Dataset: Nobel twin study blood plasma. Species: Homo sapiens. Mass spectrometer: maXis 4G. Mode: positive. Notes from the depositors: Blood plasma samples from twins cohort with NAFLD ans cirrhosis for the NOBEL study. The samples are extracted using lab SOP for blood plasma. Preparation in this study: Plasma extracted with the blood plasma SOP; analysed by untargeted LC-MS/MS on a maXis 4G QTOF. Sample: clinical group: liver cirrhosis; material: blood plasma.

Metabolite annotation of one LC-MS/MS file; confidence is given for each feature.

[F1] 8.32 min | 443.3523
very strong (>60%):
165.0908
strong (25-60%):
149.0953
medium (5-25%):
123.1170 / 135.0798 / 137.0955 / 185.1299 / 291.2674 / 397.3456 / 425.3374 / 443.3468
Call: Ion formula C29H47O3+; adduct and structure open.
Peak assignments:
123.1170: C9H15+
135.0798: C9H11O+
137.0955: C9H13O+
149.0953: C10H13O+
165.0908: C10H13O2+
291.2674: C20H35O+
397.3456: C28H45O+
443.3468: precursor
Possible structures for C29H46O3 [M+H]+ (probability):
CC(C)=CCCC(C)=CCCC(C)=CCCC(C)(O)CCc1c(C)c(O)c(C)c(C)c1O (0.14)
CCC(C)=CCCC(C)=CCCC(C)=CCC(C)(O)CCc1c(C)c(O)c(C)c(C)c1O (0.07)
CC(C)=CCCC(C)=CCCC(C)=CCCC(C)(O)CCc1c(C)c(C)c(O)c(O)c1C (0.06)
not listed (0.73)

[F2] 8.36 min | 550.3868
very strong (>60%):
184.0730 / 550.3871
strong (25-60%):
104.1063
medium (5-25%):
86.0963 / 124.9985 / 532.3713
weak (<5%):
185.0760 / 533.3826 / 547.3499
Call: LPC 20:1, C28H56NO7P, [M+H]+; lysophosphatidylcholine by its class-specific fragments.
Peak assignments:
86.0963: C5H12N+
104.1063: C5H14NO+
124.9985: C2H6O4P+
184.0730: C5H15NO4P+
550.3871: precursor

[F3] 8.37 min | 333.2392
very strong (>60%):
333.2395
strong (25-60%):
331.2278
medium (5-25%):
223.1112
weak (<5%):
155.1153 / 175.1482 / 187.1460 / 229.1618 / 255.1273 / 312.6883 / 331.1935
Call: Not annotated.

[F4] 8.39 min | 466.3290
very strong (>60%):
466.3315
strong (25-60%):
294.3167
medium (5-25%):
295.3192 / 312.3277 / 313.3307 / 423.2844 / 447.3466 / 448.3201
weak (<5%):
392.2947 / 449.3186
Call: No annotation.

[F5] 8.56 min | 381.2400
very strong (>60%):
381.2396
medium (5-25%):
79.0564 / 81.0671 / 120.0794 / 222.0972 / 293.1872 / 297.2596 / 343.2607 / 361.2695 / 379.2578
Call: No confident match or formula.

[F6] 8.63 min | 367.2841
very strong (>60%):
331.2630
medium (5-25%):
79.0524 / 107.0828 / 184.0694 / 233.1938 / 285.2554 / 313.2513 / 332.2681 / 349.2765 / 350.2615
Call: Ion formula C22H39O4+; adduct and structure open.
Peak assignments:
313.2513: C22H33O+
331.2630: C22H35O2+

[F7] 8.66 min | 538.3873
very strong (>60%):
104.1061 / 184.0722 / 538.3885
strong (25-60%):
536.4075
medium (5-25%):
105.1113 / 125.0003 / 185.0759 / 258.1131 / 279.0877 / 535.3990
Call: Level 3: LPC 19:0 | C27H56NO7P | [M+H]+. The spectrum gives chain length, not branching or attachment site.
Peak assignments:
104.1061: C5H14NO+
125.0003: C2H6O4P+
184.0722: C5H15NO4P+
538.3885: precursor

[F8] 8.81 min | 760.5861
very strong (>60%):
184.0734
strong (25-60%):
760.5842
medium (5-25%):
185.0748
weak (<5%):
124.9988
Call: Level 3: PC 34:1 | C42H82NO8P | [M+H]+. Sum composition; the individual chains are not resolved.
Peak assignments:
124.9988: C2H6O4P+
184.0734: C5H15NO4P+
760.5842: precursor
